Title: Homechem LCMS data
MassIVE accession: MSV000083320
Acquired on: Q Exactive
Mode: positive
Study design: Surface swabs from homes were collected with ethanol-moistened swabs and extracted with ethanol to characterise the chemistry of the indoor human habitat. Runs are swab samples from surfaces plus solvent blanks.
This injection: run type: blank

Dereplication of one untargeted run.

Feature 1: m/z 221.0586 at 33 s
Strong	221.059 [C10H10ClN4+ (precursor)],186.090 [C10H10N4+•]
Medium	185.082 [C10H9N4+ (loss of HCl)],108.068
Weak	204.032 [C10H7ClN3+ (loss of NH3)],169.063,107.060 [C6H7N2+]
Call: Composition C10H10ClN4+; not identified further.

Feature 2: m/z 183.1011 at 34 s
Strong	183.101 [C10H15O3+ (precursor)],165.091 [C10H13O2+ (loss of H2O)],155.070 [C8H11O3+ (loss of C2H4)],140.047 [C7H8O3+•],137.096 [C9H13O+ (loss of CH2O2)],125.060 [C7H9O2+ (loss of C3H6O)],123.080 [C8H11O+ (loss of C2H4O2)],123.044 [C7H7O2+ (loss of C3H8O)],99.044 [C5H7O2+ (loss of C5H8O)],95.085 [C7H11+ (loss of C3H4O3)],95.049 [C6H7O+ (loss of C4H8O2)]
Medium	155.106 [C9H15O2+ (loss of CO)],147.080 [C10H11O+ (loss of 2 H2O)],119.085 [C9H11+ (loss of CH2O2 + H2O)],113.963,97.064 [C6H9O+ (loss of C4H6O2)],93.070 [C7H9+ (loss of C3H6O3)],81.070 [C6H9+]
Call: Composition C10H15O3+; not identified further.

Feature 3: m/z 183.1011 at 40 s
Strong	183.101 [C10H15O3+ (precursor)],165.091 [C10H13O2+ (loss of H2O)],155.070 [C8H11O3+ (loss of C2H4)],137.096 [C9H13O+ (loss of CH2O2)],125.059 [C7H9O2+ (loss of C3H6O)],123.080 [C8H11O+ (loss of C2H4O2)],123.044 [C7H7O2+ (loss of C3H8O)],99.044 [C5H7O2+ (loss of C5H8O)],95.049 [C6H7O+ (loss of C4H8O2)]
Medium	155.106 [C9H15O2+ (loss of CO)],147.080 [C10H11O+ (loss of 2 H2O)],140.047 [C7H8O3+•],127.075 [C7H11O2+ (loss of C3H4O)],113.964,97.065 [C6H9O+ (loss of C4H6O2)],95.085 [C7H11+ (loss of C3H4O3)],93.070 [C7H9+ (loss of C3H6O3)],81.070 [C6H9+]
Call: Composition C10H15O3+; not identified further.

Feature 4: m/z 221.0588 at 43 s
Strong	221.059 [C10H10ClN4+ (precursor)],186.090 [C10H10N4+•]
Medium	185.082 [C10H9N4+ (loss of HCl)],108.068 [C6H8N2+•]
Weak	169.063,107.060 [C6H7N2+]
Call: Composition C10H10ClN4+; not identified further.

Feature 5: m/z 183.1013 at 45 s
Strong	183.101 [C10H15O3+ (precursor)],165.091 [C10H13O2+ (loss of H2O)],155.070 [C8H11O3+ (loss of C2H4)],140.047 [C7H8O3+•],137.096 [C9H13O+ (loss of CH2O2)],125.060 [C7H9O2+ (loss of C3H6O)],123.080 [C8H11O+ (loss of C2H4O2)],123.044 [C7H7O2+ (loss of C3H8O)],99.044 [C5H7O2+ (loss of C5H8O)],95.049 [C6H7O+ (loss of C4H8O2)]
Medium	155.106 [C9H15O2+ (loss of CO)],147.080 [C10H11O+ (loss of 2 H2O)],141.091 [C8H13O2+ (loss of C2H2O)],119.085 [C9H11+ (loss of CH2O2 + H2O)],105.070 [C8H9+ (loss of C2H6O3)],97.065 [C6H9O+ (loss of C4H6O2)],95.085 [C7H11+ (loss of C3H4O3)],93.070 [C7H9+ (loss of C3H6O3)]
Call: Composition C10H15O3+; not identified further.

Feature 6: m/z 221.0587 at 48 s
Strong	221.059 [C10H10ClN4+ (precursor)],186.090 [C10H10N4+•]
Medium	185.082 [C10H9N4+ (loss of HCl)]
Weak	108.068
Call: Composition C10H10ClN4+; not identified further.

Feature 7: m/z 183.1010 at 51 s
Strong	183.101 [C10H15O3+ (precursor)],165.091 [C10H13O2+ (loss of H2O)],155.070 [C8H11O3+ (loss of C2H4)],140.047 [C7H8O3+•],125.060 [C7H9O2+ (loss of C3H6O)],123.080 [C8H11O+ (loss of C2H4O2)],123.044 [C7H7O2+ (loss of C3H8O)],99.044 [C5H7O2+ (loss of C5H8O)],95.049 [C6H7O+ (loss of C4H8O2)]
Medium	155.107 [C9H15O2+ (loss of CO)],147.080 [C10H11O+ (loss of 2 H2O)],137.096 [C9H13O+ (loss of CH2O2)],119.085 [C9H11+ (loss of CH2O2 + H2O)],113.963,97.065 [C6H9O+ (loss of C4H6O2)],95.085 [C7H11+ (loss of C3H4O3)],93.070 [C7H9+ (loss of C3H6O3)],81.070 [C6H9+]
Call: Composition C10H15O3+; not identified further.

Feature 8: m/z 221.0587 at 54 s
Strong	221.059 [C10H10ClN4+ (precursor)],186.090 [C10H10N4+•],185.082 [C10H9N4+ (loss of HCl)]
Medium	108.068 [C6H8N2+•]
Call: C10H10ClN4+; most likely C10H9ClN4 as [M+H]+. No structure assigned.
Candidates for C10H9ClN4 [M+H]+, with the chance of each: 0.29 4-N-(6-chloropyridazin-3-yl)benzene-1,4-diamine, Nc1ccc(Nc2ccc(Cl)nn2)cc1; 0.04 4-N-(5-chloropyrimidin-2-yl)benzene-1,4-diamine, Nc1ccc(Nc2ncc(Cl)cn2)cc1; 0.03 Nc1ccc(Nc2nccc(Cl)n2)cc1 (in silico); 0.64 something else

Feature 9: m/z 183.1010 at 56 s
Strong	183.101 [C10H15O3+ (precursor)],165.091 [C10H13O2+ (loss of H2O)],155.070 [C8H11O3+ (loss of C2H4)],140.046 [C7H8O3+•],137.096 [C9H13O+ (loss of CH2O2)],123.080 [C8H11O+ (loss of C2H4O2)],123.044 [C7H7O2+ (loss of C3H8O)],99.044 [C5H7O2+ (loss of C5H8O)],95.049 [C6H7O+ (loss of C4H8O2)]
Medium	155.106 [C9H15O2+ (loss of CO)],147.080 [C10H11O+ (loss of 2 H2O)],133.028,127.075 [C7H11O2+ (loss of C3H4O)],125.060 [C7H9O2+ (loss of C3H6O)],119.085 [C9H11+ (loss of CH2O2 + H2O)],97.065 [C6H9O+ (loss of C4H6O2)],95.085 [C7H11+ (loss of C3H4O3)],93.070 [C7H9+ (loss of C3H6O3)]
Call: Composition C10H15O3+; not identified further.

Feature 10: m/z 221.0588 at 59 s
Strong	221.059 [C10H10ClN4+ (precursor)],186.090 [C10H10N4+•],185.082 [C10H9N4+ (loss of HCl)]
Medium	108.068
Call: C10H10ClN4+; most likely C10H9ClN4 as [M+H]+. No structure assigned.
Candidates for C10H9ClN4 [M+H]+, with the chance of each: 0.29 4-N-(6-chloropyridazin-3-yl)benzene-1,4-diamine, Nc1ccc(Nc2ccc(Cl)nn2)cc1; 0.04 4-N-(5-chloropyrimidin-2-yl)benzene-1,4-diamine, Nc1ccc(Nc2ncc(Cl)cn2)cc1; 0.03 Nc1ccc(Nc2nccc(Cl)n2)cc1 (in silico); 0.64 something else

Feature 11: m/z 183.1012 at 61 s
Strong	183.101 [C10H15O3+ (precursor)],165.091 [C10H13O2+ (loss of H2O)],155.070 [C8H11O3+ (loss of C2H4)],140.047 [C7H8O3+•],137.096 [C9H13O+ (loss of CH2O2)],125.060 [C7H9O2+ (loss of C3H6O)],123.080 [C8H11O+ (loss of C2H4O2)],123.044 [C7H7O2+ (loss of C3H8O)],99.044 [C5H7O2+ (loss of C5H8O)],95.085 [C7H11+ (loss of C3H4O3)],95.049 [C6H7O+ (loss of C4H8O2)]
Medium	155.106 [C9H15O2+ (loss of CO)],133.028,127.075 [C7H11O2+ (loss of C3H4O)],119.085 [C9H11+ (loss of CH2O2 + H2O)],97.065 [C6H9O+ (loss of C4H6O2)],93.070 [C7H9+ (loss of C3H6O3)],81.070 [C6H9+]
Call: Composition C10H15O3+; not identified further.

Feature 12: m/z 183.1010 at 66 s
Strong	183.101 [C10H15O3+ (precursor)],165.091 [C10H13O2+ (loss of H2O)],155.070 [C8H11O3+ (loss of C2H4)],140.046 [C7H8O3+•],125.060 [C7H9O2+ (loss of C3H6O)],123.080 [C8H11O+ (loss of C2H4O2)],123.044 [C7H7O2+ (loss of C3H8O)],99.044 [C5H7O2+ (loss of C5H8O)],95.049 [C6H7O+ (loss of C4H8O2)]
Medium	155.107 [C9H15O2+ (loss of CO)],147.080 [C10H11O+ (loss of 2 H2O)],137.096 [C9H13O+ (loss of CH2O2)],127.075 [C7H11O2+ (loss of C3H4O)],119.085 [C9H11+ (loss of CH2O2 + H2O)],113.963,97.065 [C6H9O+ (loss of C4H6O2)],95.085 [C7H11+ (loss of C3H4O3)],93.069 [C7H9+ (loss of C3H6O3)]
Call: Composition C10H15O3+; not identified further.

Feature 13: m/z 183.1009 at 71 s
Strong	183.101 [C10H15O3+ (precursor)],165.091 [C10H13O2+ (loss of H2O)],155.070 [C8H11O3+ (loss of C2H4)],140.047 [C7H8O3+•],137.096 [C9H13O+ (loss of CH2O2)],125.060 [C7H9O2+ (loss of C3H6O)],123.080 [C8H11O+ (loss of C2H4O2)],123.044 [C7H7O2+ (loss of C3H8O)],99.044 [C5H7O2+ (loss of C5H8O)],95.049 [C6H7O+ (loss of C4H8O2)]
Medium	155.107 [C9H15O2+ (loss of CO)],147.080 [C10H11O+ (loss of 2 H2O)],127.075 [C7H11O2+ (loss of C3H4O)],119.085 [C9H11+ (loss of CH2O2 + H2O)],113.964,97.065 [C6H9O+ (loss of C4H6O2)],95.085 [C7H11+ (loss of C3H4O3)],81.070 [C6H9+]
Call: Composition C10H15O3+; not identified further.

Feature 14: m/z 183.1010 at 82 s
Strong	183.100 [C10H15O3+ (precursor)],165.090 [C10H13O2+ (loss of H2O)],155.106 [C9H15O2+ (loss of CO)],155.070 [C8H11O3+ (loss of C2H4)],140.046 [C7H8O3+•],137.096 [C9H13O+ (loss of CH2O2)],125.059 [C7H9O2+ (loss of C3H6O)],123.080 [C8H11O+ (loss of C2H4O2)],123.044 [C7H7O2+ (loss of C3H8O)],99.044 [C5H7O2+ (loss of C5H8O)],97.065 [C6H9O+ (loss of C4H6O2)],95.049 [C6H7O+ (loss of C4H8O2)]
Medium	127.075 [C7H11O2+ (loss of C3H4O)],119.086 [C9H11+ (loss of CH2O2 + H2O)],113.963,109.101 [C8H13+ (loss of C2H2O3)],95.085 [C7H11+ (loss of C3H4O3)],93.070 [C7H9+ (loss of C3H6O3)]
Call: Composition C10H15O3+; not identified further.

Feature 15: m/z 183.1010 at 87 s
Strong	183.100 [C10H15O3+ (precursor)],165.090 [C10H13O2+ (loss of H2O)],155.070 [C8H11O3+ (loss of C2H4)],140.046 [C7H8O3+•],137.096 [C9H13O+ (loss of CH2O2)],125.060 [C7H9O2+ (loss of C3H6O)],123.080 [C8H11O+ (loss of C2H4O2)],123.044 [C7H7O2+ (loss of C3H8O)],99.044 [C5H7O2+ (loss of C5H8O)],95.049 [C6H7O+ (loss of C4H8O2)]
Medium	155.106 [C9H15O2+ (loss of CO)],147.080 [C10H11O+ (loss of 2 H2O)],127.075 [C7H11O2+ (loss of C3H4O)],119.085 [C9H11+ (loss of CH2O2 + H2O)],109.101 [C8H13+ (loss of C2H2O3)],97.065 [C6H9O+ (loss of C4H6O2)],95.085 [C7H11+ (loss of C3H4O3)],93.070 [C7H9+ (loss of C3H6O3)]
Call: Composition C10H15O3+; not identified further.

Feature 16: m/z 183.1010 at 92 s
Strong	183.101 [C10H15O3+ (precursor)],165.090 [C10H13O2+ (loss of H2O)],155.070 [C8H11O3+ (loss of C2H4)],140.047 [C7H8O3+•],137.096 [C9H13O+ (loss of CH2O2)],125.059 [C7H9O2+ (loss of C3H6O)],123.080 [C8H11O+ (loss of C2H4O2)],123.044 [C7H7O2+ (loss of C3H8O)],99.044 [C5H7O2+ (loss of C5H8O)],95.049 [C6H7O+ (loss of C4H8O2)]
Medium	155.106 [C9H15O2+ (loss of CO)],147.080 [C10H11O+ (loss of 2 H2O)],133.028,127.075 [C7H11O2+ (loss of C3H4O)],119.085 [C9H11+ (loss of CH2O2 + H2O)],113.963,97.065 [C6H9O+ (loss of C4H6O2)],95.085 [C7H11+ (loss of C3H4O3)]
Call: Composition C10H15O3+; not identified further.

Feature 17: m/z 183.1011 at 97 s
Strong	183.100 [C10H15O3+ (precursor)],165.091 [C10H13O2+ (loss of H2O)],155.070 [C8H11O3+ (loss of C2H4)],140.046 [C7H8O3+•],125.059 [C7H9O2+ (loss of C3H6O)],123.080 [C8H11O+ (loss of C2H4O2)],123.044 [C7H7O2+ (loss of C3H8O)],99.044 [C5H7O2+ (loss of C5H8O)],95.049 [C6H7O+ (loss of C4H8O2)]
Medium	155.106 [C9H15O2+ (loss of CO)],137.096 [C9H13O+ (loss of CH2O2)],127.075 [C7H11O2+ (loss of C3H4O)],119.085 [C9H11+ (loss of CH2O2 + H2O)],109.100 [C8H13+ (loss of C2H2O3)],97.065 [C6H9O+ (loss of C4H6O2)],95.085 [C7H11+ (loss of C3H4O3)],93.070 [C7H9+ (loss of C3H6O3)],81.070 [C6H9+]
Call: Composition C10H15O3+; not identified further.

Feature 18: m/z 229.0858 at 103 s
Strong	229.086 [C14H13O3+ (precursor)],151.039 [C8H7O3+ (loss of C6H6)],105.033 [C7H5O+]
Call: C14H13O3+; most likely C14H12O3 as [M+H]+. No structure assigned.
Candidates for C14H12O3 [M+H]+, with the chance of each: 0.44 oxybenzone, COc1ccc(C(=O)c2ccccc2)c(O)c1; 0.07 (2-hydroxy-5-methoxyphenyl)-phenylmethanone, COc1ccc(O)c(C(=O)c2ccccc2)c1; 0.04 (4-hydroxy-3-methoxyphenyl)-phenylmethanone, COc1cc(C(=O)c2ccccc2)ccc1O; 0.45 something else

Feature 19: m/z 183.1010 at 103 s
Strong	183.101 [C10H15O3+ (precursor)],165.091 [C10H13O2+ (loss of H2O)],155.070 [C8H11O3+ (loss of C2H4)],140.047 [C7H8O3+•],137.096 [C9H13O+ (loss of CH2O2)],125.059 [C7H9O2+ (loss of C3H6O)],123.080 [C8H11O+ (loss of C2H4O2)],123.044 [C7H7O2+ (loss of C3H8O)],99.044 [C5H7O2+ (loss of C5H8O)],97.065 [C6H9O+ (loss of C4H6O2)],95.049 [C6H7O+ (loss of C4H8O2)]
Medium	155.107 [C9H15O2+ (loss of CO)],147.080 [C10H11O+ (loss of 2 H2O)],127.075 [C7H11O2+ (loss of C3H4O)],119.086 [C9H11+ (loss of CH2O2 + H2O)],95.085 [C7H11+ (loss of C3H4O3)],93.069 [C7H9+ (loss of C3H6O3)],81.070 [C6H9+]
Call: Composition C10H15O3+; not identified further.

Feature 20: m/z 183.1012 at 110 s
Strong	183.101 [C10H15O3+ (precursor)],165.091 [C10H13O2+ (loss of H2O)],155.070 [C8H11O3+ (loss of C2H4)],140.046 [C7H8O3+•],137.096 [C9H13O+ (loss of CH2O2)],125.060 [C7H9O2+ (loss of C3H6O)],123.080 [C8H11O+ (loss of C2H4O2)],123.044 [C7H7O2+ (loss of C3H8O)],99.044 [C5H7O2+ (loss of C5H8O)],95.049 [C6H7O+ (loss of C4H8O2)]
Medium	155.106 [C9H15O2+ (loss of CO)],147.080 [C10H11O+ (loss of 2 H2O)],133.029,127.075 [C7H11O2+ (loss of C3H4O)],119.085 [C9H11+ (loss of CH2O2 + H2O)],97.065 [C6H9O+ (loss of C4H6O2)],95.085 [C7H11+ (loss of C3H4O3)],93.070 [C7H9+ (loss of C3H6O3)]
Call: Composition C10H15O3+; not identified further.
